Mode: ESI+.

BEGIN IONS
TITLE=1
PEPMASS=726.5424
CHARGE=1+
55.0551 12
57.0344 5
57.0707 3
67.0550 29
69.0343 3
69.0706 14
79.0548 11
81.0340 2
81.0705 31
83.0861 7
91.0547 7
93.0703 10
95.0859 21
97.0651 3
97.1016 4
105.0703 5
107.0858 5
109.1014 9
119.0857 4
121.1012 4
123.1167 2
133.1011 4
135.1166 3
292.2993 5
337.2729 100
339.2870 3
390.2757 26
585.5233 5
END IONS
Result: Composition C41H77NO7P+; not identified further. Class: Glycerophospholipids. RT 9.1 min. Energy setting: 40.

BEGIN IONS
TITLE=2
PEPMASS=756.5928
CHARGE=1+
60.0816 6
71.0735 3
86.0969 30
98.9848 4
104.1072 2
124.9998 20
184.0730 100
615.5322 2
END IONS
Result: Composition C43H83NO7P+; not identified further. Class: Glycerophospholipids. RT 9.3 min. Energy setting: 40.

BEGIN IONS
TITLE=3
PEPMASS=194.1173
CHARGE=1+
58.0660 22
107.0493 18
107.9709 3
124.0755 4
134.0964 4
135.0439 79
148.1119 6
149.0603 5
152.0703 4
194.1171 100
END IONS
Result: No annotation. RT 9.3 min. Energy setting: 40.

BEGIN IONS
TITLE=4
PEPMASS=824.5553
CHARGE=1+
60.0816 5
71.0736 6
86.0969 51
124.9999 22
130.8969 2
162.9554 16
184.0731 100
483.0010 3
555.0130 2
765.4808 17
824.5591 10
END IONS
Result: Composition C47H80NNaO7P+; not identified further. Class: Glycerophospholipids. Another ion of the same compound would help confirm this. RT 9.4 min. Energy setting: 40.

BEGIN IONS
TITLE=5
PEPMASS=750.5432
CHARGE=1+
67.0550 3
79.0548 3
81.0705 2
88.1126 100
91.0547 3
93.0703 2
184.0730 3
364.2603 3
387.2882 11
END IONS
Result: Composition C43H77NO7P+; not identified further. Class: Glycerophospholipids. RT 9.5 min. Energy setting: 40.

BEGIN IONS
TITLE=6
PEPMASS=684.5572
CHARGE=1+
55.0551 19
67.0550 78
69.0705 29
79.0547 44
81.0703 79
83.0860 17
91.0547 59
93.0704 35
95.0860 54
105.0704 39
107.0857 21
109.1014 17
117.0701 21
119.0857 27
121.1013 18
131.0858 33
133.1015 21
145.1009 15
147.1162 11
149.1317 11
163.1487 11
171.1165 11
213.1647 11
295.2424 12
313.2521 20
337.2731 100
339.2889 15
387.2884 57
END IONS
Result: Ion C43H74NO5+, likely [M+NH4]+ of C43H70O5; structure open. Class: Glycerolipids. RT 9.5 min. Energy setting: 40.

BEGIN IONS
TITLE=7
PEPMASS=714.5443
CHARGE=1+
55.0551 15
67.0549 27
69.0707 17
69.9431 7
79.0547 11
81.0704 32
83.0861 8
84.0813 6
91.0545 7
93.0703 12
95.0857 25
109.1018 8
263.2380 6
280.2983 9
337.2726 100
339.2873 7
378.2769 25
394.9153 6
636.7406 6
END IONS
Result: Composition C40H77NO7P+; not identified further. Class: Glycerophospholipids. RT 9.7 min. Energy setting: 40.

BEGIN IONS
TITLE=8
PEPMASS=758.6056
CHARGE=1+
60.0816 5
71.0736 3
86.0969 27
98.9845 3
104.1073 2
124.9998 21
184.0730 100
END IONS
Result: Ion C43H85NO7P+, likely [M+H]+ of C43H84NO7P; structure open. Class: Glycerophospholipids. RT 9.7 min. Energy setting: 40.

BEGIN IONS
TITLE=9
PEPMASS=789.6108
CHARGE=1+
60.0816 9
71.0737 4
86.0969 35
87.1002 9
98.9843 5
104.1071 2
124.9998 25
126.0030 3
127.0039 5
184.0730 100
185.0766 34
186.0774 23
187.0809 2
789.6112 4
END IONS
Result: Composition C43H86N2O8P+; not identified further. Another ion of the same compound would help confirm this. RT 10.0 min. Energy setting: 40.

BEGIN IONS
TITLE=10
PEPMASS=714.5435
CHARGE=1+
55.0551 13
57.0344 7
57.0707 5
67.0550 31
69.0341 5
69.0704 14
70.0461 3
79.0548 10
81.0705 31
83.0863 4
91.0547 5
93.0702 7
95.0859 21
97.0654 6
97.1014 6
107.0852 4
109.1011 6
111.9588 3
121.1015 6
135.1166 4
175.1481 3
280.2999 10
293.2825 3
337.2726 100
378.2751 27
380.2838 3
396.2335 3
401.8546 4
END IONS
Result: Composition C40H77NO7P+; not identified further. Class: Glycerophospholipids. RT 10.1 min. Energy setting: 40.

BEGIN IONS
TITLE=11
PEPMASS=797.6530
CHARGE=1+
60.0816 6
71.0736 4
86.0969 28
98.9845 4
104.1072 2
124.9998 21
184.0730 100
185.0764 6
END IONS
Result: [M+H]+ of SM 41:3;O2, C46H89N2O6P. RT 10.2 min. Energy setting: 40.

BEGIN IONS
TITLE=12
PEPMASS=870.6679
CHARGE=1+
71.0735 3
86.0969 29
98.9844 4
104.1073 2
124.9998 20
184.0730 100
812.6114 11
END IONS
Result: No confident match or formula. RT 10.2 min. Energy setting: 40.

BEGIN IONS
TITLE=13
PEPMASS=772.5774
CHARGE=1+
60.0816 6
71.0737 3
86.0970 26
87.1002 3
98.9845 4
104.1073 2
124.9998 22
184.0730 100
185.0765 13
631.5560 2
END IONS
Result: Tentative composition C43H83NO8P+. RT 10.3 min. Energy setting: 40.

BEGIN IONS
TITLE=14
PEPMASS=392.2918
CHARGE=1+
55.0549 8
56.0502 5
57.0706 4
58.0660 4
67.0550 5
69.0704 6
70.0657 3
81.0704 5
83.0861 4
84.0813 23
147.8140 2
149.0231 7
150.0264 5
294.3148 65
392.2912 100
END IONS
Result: Composition C20H43NO4P+; not identified further. RT 10.3 min. Energy setting: 40.

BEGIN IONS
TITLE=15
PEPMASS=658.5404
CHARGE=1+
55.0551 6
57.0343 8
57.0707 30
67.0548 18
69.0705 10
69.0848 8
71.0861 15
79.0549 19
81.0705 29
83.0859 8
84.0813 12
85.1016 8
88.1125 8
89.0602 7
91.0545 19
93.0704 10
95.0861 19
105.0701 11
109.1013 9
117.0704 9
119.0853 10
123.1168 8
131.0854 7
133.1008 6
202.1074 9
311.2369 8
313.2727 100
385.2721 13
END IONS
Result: Composition C41H72NO5+; not identified further. Class: Glycerolipids. RT 10.5 min. Energy setting: 40.

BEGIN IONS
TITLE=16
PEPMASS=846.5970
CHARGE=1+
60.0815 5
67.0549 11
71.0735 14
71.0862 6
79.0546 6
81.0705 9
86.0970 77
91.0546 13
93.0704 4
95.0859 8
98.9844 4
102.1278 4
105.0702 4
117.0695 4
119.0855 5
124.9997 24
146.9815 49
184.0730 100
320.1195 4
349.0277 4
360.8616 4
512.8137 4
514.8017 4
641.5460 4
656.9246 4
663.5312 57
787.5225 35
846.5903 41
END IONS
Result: Composition C47H86NNaO8P+; not identified further. Class: Glycerophospholipids. RT 10.5 min. Energy setting: 40.

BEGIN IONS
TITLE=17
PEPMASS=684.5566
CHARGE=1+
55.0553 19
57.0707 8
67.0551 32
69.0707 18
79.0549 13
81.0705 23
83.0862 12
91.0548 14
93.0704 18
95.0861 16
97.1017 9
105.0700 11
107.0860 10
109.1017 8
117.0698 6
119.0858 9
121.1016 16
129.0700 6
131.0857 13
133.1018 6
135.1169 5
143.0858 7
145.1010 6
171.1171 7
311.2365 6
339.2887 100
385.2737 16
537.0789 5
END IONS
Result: Tentative composition C43H74NO5+. RT 10.7 min. Energy setting: 40.

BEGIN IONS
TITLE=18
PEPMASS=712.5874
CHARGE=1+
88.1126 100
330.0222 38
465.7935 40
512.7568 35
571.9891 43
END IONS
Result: No confident match or formula. RT 10.8 min. Energy setting: 40.

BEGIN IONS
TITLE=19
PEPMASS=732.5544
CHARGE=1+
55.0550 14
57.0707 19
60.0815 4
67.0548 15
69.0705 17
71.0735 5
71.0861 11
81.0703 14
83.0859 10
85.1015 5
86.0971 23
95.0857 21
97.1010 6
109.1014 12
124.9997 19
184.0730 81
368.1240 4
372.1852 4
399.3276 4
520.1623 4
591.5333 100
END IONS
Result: Composition C40H79NO8P+; not identified further. Class: Glycerophospholipids. RT 10.9 min. Energy setting: 40.

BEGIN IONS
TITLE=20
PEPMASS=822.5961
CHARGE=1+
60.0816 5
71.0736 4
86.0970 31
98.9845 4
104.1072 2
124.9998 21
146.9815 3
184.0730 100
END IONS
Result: Composition C45H86NNaO8P+; not identified further. Class: Glycerophospholipids. Another ion of the same compound would help confirm this. RT 11.0 min. Energy setting: 40.

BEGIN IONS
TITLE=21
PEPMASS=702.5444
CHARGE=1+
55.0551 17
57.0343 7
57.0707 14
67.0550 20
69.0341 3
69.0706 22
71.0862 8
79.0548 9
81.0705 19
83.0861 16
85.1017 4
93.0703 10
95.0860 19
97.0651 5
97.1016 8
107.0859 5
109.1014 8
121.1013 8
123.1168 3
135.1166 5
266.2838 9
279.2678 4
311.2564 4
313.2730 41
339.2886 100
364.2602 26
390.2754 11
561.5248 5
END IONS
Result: Composition C39H77NO7P+; not identified further. Class: Glycerophospholipids. RT 11.0 min. Energy setting: 40.

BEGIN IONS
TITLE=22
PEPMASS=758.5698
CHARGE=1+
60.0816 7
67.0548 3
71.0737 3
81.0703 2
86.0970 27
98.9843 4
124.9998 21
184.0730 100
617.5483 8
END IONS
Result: Composition C42H81NO8P+; not identified further. Class: Glycerophospholipids. RT 11.1 min. Energy setting: 40.

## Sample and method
Sample origin: Mus musculus
Instrument: Thermo Q Exactive Plus Orbitrap
Time: 2 weeks post-surgery
Method: positive ion mode, reversed phase C18
Treatment: transverse aortic constriction
Genotype: Fgf21 floxed control (wild type)
Material: heart
Dataset: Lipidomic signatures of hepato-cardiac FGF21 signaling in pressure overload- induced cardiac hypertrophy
